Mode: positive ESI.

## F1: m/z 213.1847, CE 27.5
55.055	332	C4H7+
69.071	802	C5H9+
81.070	506	C6H9+
85.065	335	C5H9O+
95.086	771	C7H11+
107.086	471	C8H11+
109.101	452	C8H13+
121.101	663
135.117	357	C10H15+ (loss of C3H10O2)
177.164	999	C13H21+ (loss of 2 H2O)
Interpretation: Ion C13H25O2+, likely [M+H]+ of C13H24O2; structure open.

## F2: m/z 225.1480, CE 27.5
67.055	236	C5H7+
81.070	159	C6H9+
85.029	600	C4H5O2+
95.086	999	C7H11+
119.086	163	C9H11+
123.080	373	C8H11O+
123.117	583	C9H15+
149.096	231	C10H13O+ (loss of C3H8O2)
189.127	125	C13H17O+ (loss of 2 H2O)
207.137	241	C13H19O2+ (loss of H2O)
Interpretation: Ion C13H21O3+, likely [M+H]+ of C13H20O3; structure open.

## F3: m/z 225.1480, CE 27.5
67.055	458	C5H7+
79.055	871	C6H7+
81.070	422	C6H9+
91.055	527	C7H7+
93.070	999	C7H9+
95.050	303	C6H7O+
105.070	504	C8H9+
147.117	519	C11H15+ (loss of C2H6O3)
171.117	382	C13H15+ (loss of 3 H2O)
207.138	306	C13H19O2+ (loss of H2O)
Interpretation: Composition C13H21O3+; not identified further.

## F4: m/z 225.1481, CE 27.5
81.070	167	C6H9+
85.029	999	C4H5O2+
91.055	59	C7H7+
109.101	111	C8H13+
121.101	85	C9H13+
123.117	838	C9H15+
149.096	92	C10H13O+ (loss of C3H8O2)
175.039	75
207.065	131
207.138	218	C13H19O2+ (loss of H2O)
Interpretation: Composition C13H21O3+; not identified further.

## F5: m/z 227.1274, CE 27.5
79.055	161	C6H7+
93.070	249	C7H9+
95.086	269	C7H11+
107.086	170	C8H11+
135.117	308	C10H15+ (loss of C2H4O4)
145.101	168	C11H13+ (loss of CH6O4)
163.112	418	C11H15O+ (loss of CH2O2 + H2O)
167.070	999	C9H11O3+ (loss of C3H8O)
177.054	284
227.127	661	C12H19O4+ precursor
Interpretation: Ion C12H19O4+, likely [M+H]+ of C12H18O4; structure open.

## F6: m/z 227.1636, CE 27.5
71.050	177	C4H7O+
95.050	999	C6H7O+
99.081	193	C6H11O+
121.101	192	C9H13+
133.101	240	C10H13+ (loss of C3H10O3)
153.091	315	C9H13O2+ (loss of C4H10O)
171.101	186	C9H15O3+ (loss of C4H8)
181.049	216
209.153	258	C13H21O2+ (loss of H2O)
227.164	634	C13H23O3+ precursor
Interpretation: Composition C13H23O3+; not identified further.

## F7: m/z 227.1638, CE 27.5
69.071	149	C5H9+
81.070	247	C6H9+
87.045	118	C4H7O2+
93.070	343	C7H9+
95.086	119	C7H11+
121.101	649	C9H13+
123.117	555	C9H15+
149.096	347	C10H13O+ (loss of C3H10O2)
151.112	323	C10H15O+ (loss of C3H8O2)
167.106	999	C10H15O2+ (loss of C3H8O)
Interpretation: Ion C13H23O3+, likely [M+H]+ of C13H22O3; structure open.

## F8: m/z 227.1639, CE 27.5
95.050	999	C6H7O+
99.081	245	C6H11O+
107.086	200	C8H11+
121.101	224	C9H13+
133.101	284	C10H13+ (loss of C3H10O3)
153.091	322	C9H13O2+ (loss of C4H10O)
167.070	206
171.101	193	C9H15O3+ (loss of C4H8)
209.153	211	C13H21O2+ (loss of H2O)
227.164	689	C13H23O3+ precursor
Interpretation: Ion C13H23O3+, likely [M+H]+ of C13H22O3; structure open.

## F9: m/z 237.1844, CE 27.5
69.034	275	C4H5O+
71.050	734	C4H7O+
81.070	629	C6H9+
105.070	270	C8H9+
127.112	712	C8H15O+
133.101	587	C10H13+
145.101	270
151.112	999	C10H15O+ (loss of C5H10O)
155.106	321	C9H15O2+ (loss of C6H10)
237.185	324	C15H25O2+ precursor
Interpretation: Composition C15H25O2+; not identified further.

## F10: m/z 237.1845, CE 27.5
55.055	454	C4H7+
71.050	276	C4H7O+
81.070	319	C6H9+
83.050	546	C5H7O+
105.070	286	C8H9+
121.101	353	C9H13+
133.101	999	C10H13+
151.112	303	C10H15O+ (loss of C5H10O)
219.174	285	C15H23O+ (loss of H2O)
237.184	486	C15H25O2+ precursor
Interpretation: Composition C15H25O2+; not identified further.

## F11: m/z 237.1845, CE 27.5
71.050	441	C4H7O+
81.070	999	C6H9+
93.070	599	C7H9+
105.070	521	C8H9+
107.086	488	C8H11+
109.101	415	C8H13+
133.101	734	C10H13+
151.112	927	C10H15O+ (loss of C5H10O)
219.174	541	C15H23O+ (loss of H2O)
237.185	582	C15H25O2+ precursor
Interpretation: Composition C15H25O2+; not identified further.

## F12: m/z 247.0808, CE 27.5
69.034	163	C4H5O+
81.034	262	C5H5O+
85.029	999	C4H5O2+
86.097	96
97.029	228	C5H5O2+
99.044	107	C5H7O2+
109.029	380	C6H5O2+
121.028	111	C7H5O2+
127.039	450	C6H7O3+
187.060	94	C8H11O5+ (loss of C2H4O2)
Interpretation: Composition C10H15O7+; not identified further.
Possible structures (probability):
  CC(=O)OC1C2COC(O2)C(OC(C)=O)C1O as [M+H]+, p=0.09
  cellulose acetate, CC(=O)OCC1OC(O)C(OC(C)=O)C(O)C1O as [M+H-H2O]+, p=0.05
  CC(=O)OC1C2OCC(O2)C(O)C1OC(C)=O as [M+H]+, p=0.04
  CC(=O)OCC1OC(O)(COC(C)=O)C(O)C1O as [M+H-H2O]+, p=0.04
  not listed, p=0.78

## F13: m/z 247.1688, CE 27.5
105.070	285	C8H9+
107.086	291	C8H11+
119.086	363	C9H11+
131.085	270	C10H11+
133.101	537	C10H13+
145.101	305	C11H13+
149.096	475	C10H13O+ (loss of C6H10O)
159.117	287	C12H15+ (loss of C4H8O2)
201.163	999	C15H21+ (loss of CH2O2)
247.169	379	C16H23O2+ precursor
Interpretation: Ion C16H23O2+, likely [M+H]+ of C16H22O2; structure open.

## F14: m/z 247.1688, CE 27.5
105.070	320	C8H9+
107.086	343	C8H11+
119.086	526	C9H11+
131.085	370	C10H11+
133.101	742	C10H13+
145.101	384	C11H13+
159.117	408	C12H15+ (loss of C4H8O2)
177.091	456	C11H13O2+ (loss of C5H10)
201.163	999	C15H21+ (loss of CH2O2)
247.169	360	C16H23O2+ precursor
Interpretation: Ion C16H23O2+, likely [M+H]+ of C16H22O2; structure open.

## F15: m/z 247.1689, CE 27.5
105.070	235	C8H9+
107.086	207	C8H11+
119.086	340	C9H11+
131.085	223	C10H11+
133.101	470	C10H13+
145.101	318	C11H13+
159.117	276	C12H15+ (loss of C4H8O2)
177.091	277	C11H13O2+ (loss of C5H10)
201.164	999	C15H21+ (loss of CH2O2)
247.169	408	C16H23O2+ precursor
Interpretation: Ion C16H23O2+, likely [M+H]+ of C16H22O2; structure open.

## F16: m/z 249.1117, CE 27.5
129.070	155	C10H9+
131.085	145	C10H11+
141.070	64	C11H9+
144.057	69	C10H8O+•
157.065	79	C11H9O+ (loss of C3H8O3)
159.080	231	C11H11O+ (loss of C3H6O3)
187.075	163	C12H11O2+ (loss of C2H6O2)
189.091	73	C12H13O2+ (loss of C2H4O2)
204.078	101	C12H12O3+•
249.112	999	C14H17O4+ precursor
Interpretation: Composition C14H17O4+; not identified further.

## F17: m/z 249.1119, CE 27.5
105.034	68	C7H5O+
129.070	143	C10H9+
131.086	135	C10H11+
141.070	73	C11H9+
157.065	70	C11H9O+ (loss of C3H8O3)
159.080	214	C11H11O+ (loss of C3H6O3)
170.073	65	C12H10O+•
187.075	148	C12H11O2+ (loss of C2H6O2)
204.078	109	C12H12O3+•
249.112	999	C14H17O4+ precursor
Interpretation: Composition C14H17O4+; not identified further.

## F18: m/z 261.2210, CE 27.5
67.055	255	C5H7+
79.055	359	C6H7+
81.070	306	C6H9+
93.070	491	C7H9+
95.086	236	C7H11+
107.086	334	C8H11+
121.101	309	C9H13+
135.117	258	C10H15+
243.211	263	C18H27+ (loss of H2O)
261.221	999	C18H29O+ precursor
Interpretation: Composition C18H29O+; not identified further.

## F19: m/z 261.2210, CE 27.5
67.055	250	C5H7+
79.055	346	C6H7+
81.070	312	C6H9+
93.070	474	C7H9+
95.086	247	C7H11+
107.086	326	C8H11+
121.101	280	C9H13+
135.117	246	C10H15+
243.211	233	C18H27+ (loss of H2O)
261.221	999	C18H29O+ precursor
Interpretation: Composition C18H29O+; not identified further.

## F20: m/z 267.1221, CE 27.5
81.034	122	C5H5O+
91.055	70	C7H7+
105.034	542	C7H5O+
129.070	144	C10H9+
131.085	119	C10H11+
147.044	159	C9H7O2+
159.080	188	C11H11O+
187.075	133	C12H11O2+ (loss of C2H8O3)
204.078	79
249.112	999	C14H17O4+ (loss of H2O)
Interpretation: Ion C14H19O5+, likely [M+H]+ of C14H18O5; structure open.

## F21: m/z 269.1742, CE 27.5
57.034	391	C3H5O+
67.055	774	C5H7+
69.071	347	C5H9+
79.055	462	C6H7+
81.070	999	C6H9+
93.070	756	C7H9+
95.086	309	C7H11+
107.086	385	C8H11+
149.132	585	C11H17+
269.174	811	C15H25O4+ precursor
Interpretation: Composition C15H25O4+; not identified further.

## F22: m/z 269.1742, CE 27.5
67.055	725	C5H7+
69.071	309	C5H9+
79.055	447	C6H7+
81.070	999	C6H9+
93.070	676	C7H9+
95.086	321	C7H11+
107.086	386	C8H11+
149.132	448	C11H17+
159.117	313	C12H15+
269.173	794	C15H25O4+ precursor
Interpretation: Composition C15H25O4+; not identified further.

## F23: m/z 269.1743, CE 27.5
57.034	301	C3H5O+
67.055	687	C5H7+
69.071	384	C5H9+
79.055	431	C6H7+
81.070	999	C6H9+
93.070	695	C7H9+
95.086	400	C7H11+
107.086	468	C8H11+
149.132	568	C11H17+
269.173	746	C15H25O4+ precursor
Interpretation: Composition C15H25O4+; not identified further.

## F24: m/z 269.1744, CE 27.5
57.034	405	C3H5O+
67.055	757	C5H7+
69.071	294	C5H9+
79.055	386	C6H7+
81.070	999	C6H9+
93.070	725	C7H9+
95.086	300	C7H11+
107.086	371	C8H11+
149.132	640	C11H17+
269.174	791	C15H25O4+ precursor
Interpretation: Composition C15H25O4+; not identified further.

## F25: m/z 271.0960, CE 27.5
91.055	117	C7H7+
153.070	251	C12H9+
155.085	132	C12H11+
165.070	570	C13H9+
181.064	140	C13H9O+ (loss of C3H6O3)
183.080	310	C13H11O+ (loss of C3H4O3)
193.063	104
211.075	294	C14H11O2+ (loss of C2H4O2)
221.059	119	C15H9O2+ (loss of CH6O2)
271.096	999	C16H15O4+ precursor
Interpretation: Ion C16H15O4+, likely [M+H]+ of C16H14O4; structure open.
Possible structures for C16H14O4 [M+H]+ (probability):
  COc1cc(C=Cc2ccc(O)c(C=O)c2)ccc1O, p=0.09
  COc1cc(C=Cc2ccc(O)cc2)cc(C=O)c1O (in silico), p=0.04
  not listed, p=0.87

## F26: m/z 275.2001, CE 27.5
67.055	177	C5H7+
79.055	192	C6H7+
81.070	321	C6H9+
91.055	403	C7H7+
93.070	193	C7H9+
105.070	707	C8H9+
119.086	311	C9H11+
133.101	410	C10H13+
147.117	175	C11H15+
275.200	999	C18H27O2+ precursor
Interpretation: Composition C18H27O2+; not identified further.

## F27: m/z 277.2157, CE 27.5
67.055	327	C5H7+
79.055	699	C6H7+
81.070	343	C6H9+
91.055	260	C7H7+
93.070	999	C7H9+
95.086	229	C7H11+
107.086	478	C8H11+
121.101	434	C9H13+
135.117	586	C10H15+
277.216	979	C18H29O2+ precursor
Interpretation: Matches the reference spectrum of FA 18:3;O: C18H30O3, ion [M+H-H2O]+.

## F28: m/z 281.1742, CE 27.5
67.055	904	C5H7+
79.055	999	C6H7+
81.071	654	C6H9+
91.055	696	C7H7+
93.070	787	C7H9+
95.086	431	C7H11+
105.070	539	C8H9+
147.117	480	C11H15+
171.117	377	C13H15+
281.174	853	C16H25O4+ precursor
Interpretation: Composition C16H25O4+; not identified further.

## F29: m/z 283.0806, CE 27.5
69.034	42	C4H5O+
81.034	61	C5H5O+
85.029	54	C4H5O2+
95.050	49
121.028	999	C7H5O2+
139.039	95	C7H7O3+
265.070	44	C13H13O6+ (loss of H2O)
Interpretation: Level 3: related to the [M+H-H2O]+ ion of Glucopyranose, 1-O-[(2E)-3-(2-hydroxyphenyl)-1-oxo-2-propen-1-yl]-, O=C(C=Cc1ccccc1O)OC1OC(CO)C(O)C(O)C1O, with -C2H2 (-26.0157 Da). Ion formula C13H15O7+. The scaffold is a hypothesis.

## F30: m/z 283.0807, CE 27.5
69.034	49	C4H5O+
81.034	69	C5H5O+
85.029	49	C4H5O2+
95.050	54
121.028	999	C7H5O2+
139.039	90	C7H7O3+
265.070	49	C13H13O6+ (loss of H2O)
Interpretation: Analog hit: Glucopyranose, 1-O-[(2E)-3-(2-hydroxyphenyl)-1-oxo-2-propen-1-yl]- | O=C(C=Cc1ccccc1O)OC1OC(CO)C(O)C(O)C1O | [M+H-H2O]+ | delta -26.0157 | -C2H2. Ion formula C13H15O7+. The link is tentative.

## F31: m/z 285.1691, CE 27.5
57.034	402	C3H5O+
67.055	311	C5H7+
81.034	603	C5H5O+
81.070	431	C6H9+
85.029	731	C4H5O2+
91.055	388	C7H7+
105.070	304	C8H9+
193.122	755	C12H17O2+ (loss of C3H8O3)
211.132	633	C12H19O3+ (loss of C3H6O2)
285.169	999	C15H25O5+ precursor
Interpretation: Ion C15H25O5+, likely [M+H]+ of C15H24O5; structure open. Likely class: Fatty Acyls.
Possible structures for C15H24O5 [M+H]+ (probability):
  O=C(CCCCCCCc1ccco1)OCC(O)CO (in silico), p=0.11
  CCC=CCC1C(=O)CCC1CC(=O)OCC(O)CO, p=0.10
  not listed, p=0.79

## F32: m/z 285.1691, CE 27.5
57.034	382	C3H5O+
67.055	328	C5H7+
81.034	764	C5H5O+
81.070	413	C6H9+
85.029	603	C4H5O2+
91.055	352	C7H7+
95.050	323	C6H7O+
193.122	827	C12H17O2+ (loss of C3H8O3)
211.133	544	C12H19O3+ (loss of C3H6O2)
285.169	999	C15H25O5+ precursor
Interpretation: Ion C15H25O5+, likely [M+H]+ of C15H24O5; structure open.
Possible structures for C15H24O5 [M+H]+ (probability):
  O=C(CCCCCCCc1ccco1)OCC(O)CO (in silico), p=0.11
  CCC=CCC1C(=O)CCC1CC(=O)OCC(O)CO, p=0.10
  not listed, p=0.79

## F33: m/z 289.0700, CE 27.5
107.049	441	C7H7O+
123.044	586	C7H7O2+
127.039	631	C6H7O3+
135.044	999	C8H7O2+
139.039	499	C7H7O3+
149.023	426	C8H5O3+
153.018	586	C7H5O4+
215.070	336	C13H11O3+ (loss of C2H2O3)
243.065	403	C14H11O4+ (loss of CH2O2)
289.070	303	C15H13O6+ precursor
Interpretation: Ion C15H13O6+, likely [M+H]+ of C15H12O6; structure open.

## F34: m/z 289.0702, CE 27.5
107.050	66	C7H7O+
123.044	999	C7H7O2+
135.044	128	C8H7O2+
139.039	242	C7H7O3+
151.039	72	C8H7O3+
153.018	72	C7H5O4+
163.039	233	C9H7O3+
215.070	66	C13H11O3+ (loss of C2H2O3)
243.065	74	C14H11O4+ (loss of CH2O2)
289.070	174	C15H13O6+ precursor
Interpretation: Ion C15H13O6+, likely [M+H]+ of C15H12O6; structure open.
Possible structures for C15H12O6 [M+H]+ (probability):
  O=C1Cc2c(O)cc(O)cc2OC1c1ccc(O)c(O)c1, p=0.09
  4-(5,7-dihydroxy-2H-chromen-3-yl)benzene-1,2,3-triol, Oc1cc(O)c2c(c1)OCC(c1ccc(O)c(O)c1O)=C2, p=0.05
  2-(2,6-dihydroxyphenyl)-5,7-dihydroxy-4H-chromen-3-one, O=C1Cc2c(O)cc(O)cc2OC1c1c(O)cccc1O, p=0.03
  not listed, p=0.83

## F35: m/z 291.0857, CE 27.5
119.049	44	C8H7O+
123.044	630	C7H7O2+
139.039	999	C7H7O3+
147.044	191	C9H7O2+
161.060	66	C10H9O2+
165.055	146	C9H9O3+
207.065	75	C11H11O4+ (loss of C4H4O2)
291.086	95	C15H15O6+ precursor
Interpretation: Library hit: epicatechin; C15H14O6; [M+H]+; Oc1cc(O)c2c(c1)OC(c1ccc(O)c(O)c1)C(O)C2. Could also be 3`,4,4`,5,7-Pentahydroxyflavan (Oc1cc(O)c2c(c1)OC(c1ccc(O)c(O)c1)CC2O).

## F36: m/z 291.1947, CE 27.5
111.081	396	C7H11O+
123.044	198	C7H7O2+
123.080	323	C8H11O+
139.039	333	C7H7O3+
151.075	999	C9H11O2+
189.127	272	C13H17O+
191.143	175	C13H19O+
207.138	625	C13H19O2+ (loss of C5H8O)
233.153	474	C15H21O2+ (loss of C3H6O)
291.195	764	C18H27O3+ precursor
Interpretation: Composition C18H27O3+; not identified further.

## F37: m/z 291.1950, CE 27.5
111.081	285	C7H11O+
123.044	177	C7H7O2+
123.081	355	C8H11O+
139.039	269	C7H7O3+
151.075	999	C9H11O2+
189.127	312	C13H17O+
197.117	196	C11H17O3+ (loss of C7H10)
207.138	664	C13H19O2+ (loss of C5H8O)
233.153	237	C15H21O2+ (loss of C3H6O)
291.195	659	C18H27O3+ precursor
Interpretation: Composition C18H27O3+; not identified further.

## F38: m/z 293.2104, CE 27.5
67.055	561	C5H7+
69.071	399	C5H9+
79.055	403	C6H7+
81.034	727	C5H5O+
81.070	878	C6H9+
91.055	590	C7H7+
93.070	465	C7H9+
105.070	999	C8H9+
133.101	594	C10H13+
275.200	980	C18H27O2+ (loss of H2O)
Interpretation: Composition C18H29O3+; not identified further.
